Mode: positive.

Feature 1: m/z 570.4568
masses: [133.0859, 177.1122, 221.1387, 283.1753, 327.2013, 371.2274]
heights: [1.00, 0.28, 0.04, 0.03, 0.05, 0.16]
ann: ["C6H13O3+", "C8H17O4+", null, null, "C14H31O8+", "C16H35O9+"]
-> Likely formula C29H60O9 ([M+NH4]+, ion C29H64NO9+). Likely class: Organooxygen compounds. Observed at 7.6 min.
Possible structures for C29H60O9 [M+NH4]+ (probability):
CCCCCCCCCCCC(C)OCCOCCOCCOCCOCCOCCOCCOCCO (0.27)
CCCCCCCCCCCCCOCCOCCOCCOCCOCCOCCOCCOCCO (0.18)
other (0.55)

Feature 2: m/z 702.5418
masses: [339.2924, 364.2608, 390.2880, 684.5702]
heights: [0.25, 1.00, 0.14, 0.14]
ann: ["C24H37N+•", "C18H39NO4P+", null, null]
-> The ion is C39H77NO7P+. Observed at 21.8 min.

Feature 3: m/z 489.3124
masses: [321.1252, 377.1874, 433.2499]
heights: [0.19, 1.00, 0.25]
ann: ["C17H22O4P+", "C21H30O4P+", "C25H38O4P+ (loss of C4H8)"]
-> Likely formula C29H45O4P ([M+H]+, ion C29H46O4P+). Observed at 12.9 min.
Possible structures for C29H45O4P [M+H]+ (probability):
bis(2,4-ditert-butylphenyl) methyl phosphate, COP(=O)(Oc1ccc(C(C)(C)C)cc1C(C)(C)C)Oc1ccc(C(C)(C)C)cc1C(C)(C)C (0.37)
other (0.63)

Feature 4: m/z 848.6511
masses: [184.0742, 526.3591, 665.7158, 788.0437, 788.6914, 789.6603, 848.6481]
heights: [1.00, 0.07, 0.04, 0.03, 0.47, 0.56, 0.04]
ann: ["C5H15NO4P+", null, null, null, null, null, "C50H91NO7P+ precursor"]
-> ether phosphatidylcholine; PC O-42:6; C50H90NO7P; [M+H]+. Sum composition; the individual chains are not resolved. Observed at 22.8 min.

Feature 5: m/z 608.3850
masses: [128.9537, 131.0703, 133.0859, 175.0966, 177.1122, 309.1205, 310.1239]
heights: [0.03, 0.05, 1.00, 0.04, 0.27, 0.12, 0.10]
ann: [null, "C6H11O3+", "C6H13O3+ from *CCOCCOCCO", null, "C8H17O4+ from *CCOCCOCCOCCO", "C15H19NO6+•", null]
-> [M+NH4]+ of C26H54O14: HO-PEG13-OH, OCCOCCOCCOCCOCCOCCOCCOCCOCCOCCOCCOCCOCCO. Likely class: Organooxygen compounds. Observed at 2.8 min.
Possible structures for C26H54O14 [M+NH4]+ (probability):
HO-PEG13-OH, OCCOCCOCCOCCOCCOCCOCCOCCOCCOCCOCCOCCOCCO (0.91)
other (0.09)

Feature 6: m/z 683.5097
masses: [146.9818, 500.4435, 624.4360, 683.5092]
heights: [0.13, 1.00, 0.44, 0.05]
ann: ["C2H5NaO4P+", "C31H59NNaO2+", "C33H64NNaO6P+ (loss of C3H9N)", "C36H73N2NaO6P+ precursor"]
-> Likely formula C36H73N2O6P ([M+Na]+, ion C36H73N2NaO6P+). Likely class: Sphingolipids. Observed at 14.9 min.

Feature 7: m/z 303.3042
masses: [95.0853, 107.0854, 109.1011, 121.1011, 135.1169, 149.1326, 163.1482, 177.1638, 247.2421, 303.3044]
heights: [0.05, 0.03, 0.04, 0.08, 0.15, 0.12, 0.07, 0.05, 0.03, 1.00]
ann: ["C7H11+", "C8H11+", "C8H13+", "C9H13+", "C10H15+", "C11H17+", "C12H19+", "C13H21+", "C18H31+ (loss of C4H8)", "C22H39+ precursor"]
-> The ion is C22H39+. Observed at 14.1 min.
Possible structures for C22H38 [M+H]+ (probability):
CCC=CCC=CCC=CCC=CCCCCCCCCC (in silico) (0.11)
other (0.89)

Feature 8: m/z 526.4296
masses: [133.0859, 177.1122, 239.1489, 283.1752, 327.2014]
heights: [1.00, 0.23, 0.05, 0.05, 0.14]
ann: [null, null, "C10H23O6+", "C12H27O7+", "C14H31O8+"]
-> Likely formula C27H56O8 ([M+NH4]+, ion C27H60NO8+). Likely class: Organooxygen compounds. Observed at 7.7 min.
Possible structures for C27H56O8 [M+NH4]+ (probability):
CCCCCCCCCCCCCOCCOCCOCCOCCOCCOCCOCCO (0.17)
CCCCCCCCCCCC(C)OCCOCCOCCOCCOCCOCCOCCO (in silico) (0.09)
other (0.74)

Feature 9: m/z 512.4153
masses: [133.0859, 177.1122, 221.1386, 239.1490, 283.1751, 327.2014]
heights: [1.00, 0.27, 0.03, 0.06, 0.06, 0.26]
ann: ["C6H13O3+", "C8H17O4+", null, "C10H23O6+", "C12H27O7+", "C14H31O8+"]
-> Likely formula C26H54O8 ([M+NH4]+, ion C26H58NO8+). Observed at 7.1 min.
Possible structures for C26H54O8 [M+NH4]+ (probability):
Dodecylheptaglycol, CCCCCCCCCCCCOCCOCCOCCOCCOCCOCCOCCO (0.38)
CCCCCCCCCCC(C)OCCOCCOCCOCCOCCOCCOCCO (in silico) (0.04)
CCCCCCCC(CCCC)OCCOCCOCCOCCOCCOCCOCCO (0.04)
other (0.54)

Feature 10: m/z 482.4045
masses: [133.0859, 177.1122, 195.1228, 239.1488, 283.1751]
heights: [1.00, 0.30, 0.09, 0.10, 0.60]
ann: [null, null, "C8H19O5+", "C10H23O6+", "C12H27O7+"]
-> Likely formula C25H52O7 ([M+NH4]+, ion C25H56NO7+). Observed at 7.9 min.
Possible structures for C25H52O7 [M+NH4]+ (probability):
CCCCCCCCCCCCCOCCOCCOCCOCCOCCOCCO (0.24)
CCCCCCCCCCCC(C)OCCOCCOCCOCCOCCOCCO (in silico) (0.08)
other (0.68)

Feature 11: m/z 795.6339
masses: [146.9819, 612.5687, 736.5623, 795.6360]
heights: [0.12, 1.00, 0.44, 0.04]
ann: ["C2H5NaO4P+", null, "C41H80NNaO6P+ (loss of C3H9N)", "C44H89N2NaO6P+ precursor"]
-> Likely formula C44H89N2O6P ([M+Na]+, ion C44H89N2NaO6P+). Likely class: Sphingolipids. Observed at 22.8 min.

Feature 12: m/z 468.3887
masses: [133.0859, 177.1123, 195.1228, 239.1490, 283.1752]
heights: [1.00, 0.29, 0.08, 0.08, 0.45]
ann: [null, null, "C8H19O5+", "C10H23O6+", "C12H27O7+"]
-> Likely formula C24H50O7 ([M+NH4]+, ion C24H54NO7+). Observed at 7.2 min.
Possible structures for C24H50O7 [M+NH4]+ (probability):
Hexaethylene glycol monododecyl ether, CCCCCCCCCCCCOCCOCCOCCOCCOCCOCCO (0.30)
CCCCCCCCCCC(C)OCCOCCOCCOCCOCCOCCO (in silico) (0.07)
CC(C)CC(C)CC(CC(C)C)OCCOCCOCCOCCOCCOCCO (0.07)
other (0.56)

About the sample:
Source: Homo sapiens
MS platform: LTQ Velos ETD
Study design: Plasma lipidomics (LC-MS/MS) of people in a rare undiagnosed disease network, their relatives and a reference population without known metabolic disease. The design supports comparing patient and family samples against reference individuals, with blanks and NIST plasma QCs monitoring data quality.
Run details: material: blood plasma; clinical group: undiagnosed disease network participant (proband or relative); method: LC-MS/MS lipidomics positive mode
Project: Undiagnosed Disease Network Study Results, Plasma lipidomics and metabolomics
